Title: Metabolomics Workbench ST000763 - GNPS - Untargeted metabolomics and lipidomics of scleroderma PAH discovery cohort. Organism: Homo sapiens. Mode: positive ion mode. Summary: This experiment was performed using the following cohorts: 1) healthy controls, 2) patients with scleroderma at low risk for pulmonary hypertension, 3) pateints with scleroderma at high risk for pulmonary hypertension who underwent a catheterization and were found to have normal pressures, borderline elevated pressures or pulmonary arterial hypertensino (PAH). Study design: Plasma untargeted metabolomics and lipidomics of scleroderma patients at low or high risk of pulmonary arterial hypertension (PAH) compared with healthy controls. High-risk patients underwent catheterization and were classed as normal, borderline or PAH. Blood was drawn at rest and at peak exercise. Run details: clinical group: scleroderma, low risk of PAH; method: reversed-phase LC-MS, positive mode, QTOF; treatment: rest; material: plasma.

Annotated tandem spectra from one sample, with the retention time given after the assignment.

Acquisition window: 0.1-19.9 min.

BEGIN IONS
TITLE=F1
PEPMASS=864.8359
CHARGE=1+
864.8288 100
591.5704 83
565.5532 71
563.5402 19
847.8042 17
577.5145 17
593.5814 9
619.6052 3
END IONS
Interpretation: Level 4: C55H110NO5+. RT = 11.2 min.
Peaks: 563.5402 C37H71O3+; 565.5532 C37H73O3+; 591.5704 C39H75O3+

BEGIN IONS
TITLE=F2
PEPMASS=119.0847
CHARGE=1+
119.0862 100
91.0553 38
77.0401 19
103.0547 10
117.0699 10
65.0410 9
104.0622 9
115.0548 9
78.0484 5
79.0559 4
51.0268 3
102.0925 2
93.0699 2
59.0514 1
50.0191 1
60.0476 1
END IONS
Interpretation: The ion is C9H11+. RT = 0.7 min.
Peaks: 91.0553 C7H7+; 93.0699 C7H9+; 103.0547 C8H7+; 104.0622 C8H8+•; 119.0862 C9H11+ precursor

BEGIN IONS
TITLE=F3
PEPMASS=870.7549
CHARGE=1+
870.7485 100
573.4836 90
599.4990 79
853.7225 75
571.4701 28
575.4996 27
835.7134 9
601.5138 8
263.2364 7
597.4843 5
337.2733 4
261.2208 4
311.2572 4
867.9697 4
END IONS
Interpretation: Formula only (level 4): ion C55H100NO6+; adduct uncertain. RT = 9.9 min.
Peaks: 261.2208 C18H29O+; 263.2364 C18H31O+; 311.2572 C19H35O3+; 337.2733 C21H37O3+; 571.4701 C37H63O4+; 835.7134 C55H95O5+; 870.7485 C55H100NO6+ precursor

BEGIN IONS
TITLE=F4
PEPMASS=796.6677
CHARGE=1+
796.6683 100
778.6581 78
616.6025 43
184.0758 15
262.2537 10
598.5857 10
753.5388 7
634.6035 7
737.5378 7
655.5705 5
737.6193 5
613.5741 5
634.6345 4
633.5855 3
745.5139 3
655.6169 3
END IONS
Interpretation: C47H90NO8+; most likely C47H89NO8 as [M+H]+. No structure assigned. RT = 7.8 min.
Peaks: 184.0758 C12H10NO+; 262.2537 C18H32N+; 613.5741 C38H77O5+; 616.6025 C41H78NO2+; 633.5855 C41H77O4+; 634.6345 C45H80N+; 778.6581 C47H88NO7+; 796.6683 C47H90NO8+ precursor

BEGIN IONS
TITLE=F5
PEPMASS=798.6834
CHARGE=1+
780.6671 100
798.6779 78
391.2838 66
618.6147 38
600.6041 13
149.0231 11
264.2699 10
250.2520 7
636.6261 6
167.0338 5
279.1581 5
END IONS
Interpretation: C47H92NO8+; most likely C47H91NO8 as [M+H]+. No structure assigned. RT = 8.2 min.
Peaks: 149.0231 C8H5O3+; 167.0338 C8H7O4+; 250.2520 C17H32N+; 264.2699 C18H34N+; 279.1581 C16H23O4+; 391.2838 C24H39O4+; 618.6147 C45H78+•; 636.6261 C41H82NO3+; 780.6671 C47H90NO7+; 798.6779 C47H92NO8+ precursor

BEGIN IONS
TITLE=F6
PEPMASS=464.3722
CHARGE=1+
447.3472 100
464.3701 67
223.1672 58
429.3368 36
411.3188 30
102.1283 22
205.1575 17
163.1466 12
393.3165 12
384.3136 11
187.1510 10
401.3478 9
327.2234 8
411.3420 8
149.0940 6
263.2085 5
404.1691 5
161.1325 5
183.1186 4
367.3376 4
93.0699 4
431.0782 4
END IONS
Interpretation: Formula only (level 4): C26H51NO4, [M+Na]+. RT = 1.8 min.
Peaks: 102.1283 C6H16N+; 149.0940 C8H14NaO+; 161.1325 C12H17+; 205.1575 C12H22NaO+; 223.1672 C12H24NaO2+; 384.3136 C22H42NO4+; 447.3472 C26H48NaO4+; 464.3701 C26H51NNaO4+ precursor

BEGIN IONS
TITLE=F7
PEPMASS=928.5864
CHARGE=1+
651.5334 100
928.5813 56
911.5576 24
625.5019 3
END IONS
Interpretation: Formula only (level 4): ion C49H87NO13P+; adduct uncertain. RT = 5.9 min

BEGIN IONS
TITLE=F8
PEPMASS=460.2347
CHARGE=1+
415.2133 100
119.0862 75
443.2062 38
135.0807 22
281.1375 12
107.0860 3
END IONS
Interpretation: C25H34NO7+; most likely C25H30O7 as [M+NH4]+. No structure assigned. RT = 0.8 min.
Peaks: 119.0862 C9H11+; 135.0807 C9H11O+; 281.1375 C15H21O5+; 415.2133 C24H31O6+; 443.2062 C25H31O7+

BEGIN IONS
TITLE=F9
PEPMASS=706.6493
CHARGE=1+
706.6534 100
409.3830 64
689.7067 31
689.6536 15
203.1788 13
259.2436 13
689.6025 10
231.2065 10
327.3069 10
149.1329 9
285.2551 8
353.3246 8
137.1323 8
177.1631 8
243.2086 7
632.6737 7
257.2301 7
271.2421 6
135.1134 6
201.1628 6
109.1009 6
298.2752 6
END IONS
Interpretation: The ion is C48H84NO2+. RT = 9.9 min.
Peaks: 109.1009 C8H13+; 137.1323 C10H17+; 149.1329 C11H17+; 177.1631 C13H21+; 201.1628 C15H21+; 203.1788 C15H23+; 259.2436 C19H31+; 271.2421 C20H31+; 298.2752 C18H36NO2+; 327.3069 C24H39+; 409.3830 C30H49+; 689.6536 C48H83NO+•; 706.6534 C48H84NO2+ precursor

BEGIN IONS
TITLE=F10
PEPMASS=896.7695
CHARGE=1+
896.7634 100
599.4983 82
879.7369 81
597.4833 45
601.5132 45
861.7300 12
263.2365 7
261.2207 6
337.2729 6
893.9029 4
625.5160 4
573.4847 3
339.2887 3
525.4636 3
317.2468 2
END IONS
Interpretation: Precursor ion composition C57H102NO6+; no structure assigned. RT = 10.0 min.
Peaks: 261.2207 C18H29O+; 263.2365 C18H31O+; 337.2729 C21H37O3+; 625.5160 C41H69O4+; 861.7300 C57H97O5+; 896.7634 C57H102NO6+ precursor

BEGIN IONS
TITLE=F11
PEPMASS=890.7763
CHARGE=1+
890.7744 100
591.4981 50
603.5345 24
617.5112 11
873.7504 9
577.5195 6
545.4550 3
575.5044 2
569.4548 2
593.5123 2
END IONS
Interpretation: [M+NH4]+ of C55H100O7. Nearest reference: TG 52:3;O; the fit is partial. RT = 9.6 min.
Peaks: 577.5195 C37H69O4+; 591.4981 C37H67O5+; 593.5123 C37H69O5+; 603.5345 C39H71O4+; 617.5112 C39H69O5+; 890.7744 C55H104NO7+ precursor

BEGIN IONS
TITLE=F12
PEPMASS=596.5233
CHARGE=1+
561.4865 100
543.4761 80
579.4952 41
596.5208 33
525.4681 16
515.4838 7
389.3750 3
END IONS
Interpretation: Tentative composition C36H70NO5+. RT = 3.5 min.
Peaks: 515.4838 C35H63O2+; 525.4681 C36H61O2+; 543.4761 C36H63O3+; 561.4865 C36H65O4+; 579.4952 C36H67O5+; 596.5208 C36H70NO5+ precursor

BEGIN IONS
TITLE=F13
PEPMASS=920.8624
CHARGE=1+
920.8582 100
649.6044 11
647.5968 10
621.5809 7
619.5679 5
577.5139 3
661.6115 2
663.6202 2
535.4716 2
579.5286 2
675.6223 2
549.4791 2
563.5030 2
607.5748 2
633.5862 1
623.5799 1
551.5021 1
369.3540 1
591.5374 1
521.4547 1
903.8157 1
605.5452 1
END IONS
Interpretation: The ion is C58H114NO6+. RT = 11.2 min.
Peaks: 369.3540 C27H45+; 521.4547 C33H61O4+; 535.4716 C34H63O4+; 549.4791 C34H63NO4+•; 551.5021 C35H67O4+; 563.5030 C36H67O4+; 591.5374 C38H71O4+; 619.5679 C40H75O4+; 621.5809 C40H77O4+; 633.5862 C41H77O4+; 647.5968 C42H79O4+; 661.6115 C43H81O4+; 675.6223 C43H81NO4+•; 920.8582 C58H114NO6+ precursor
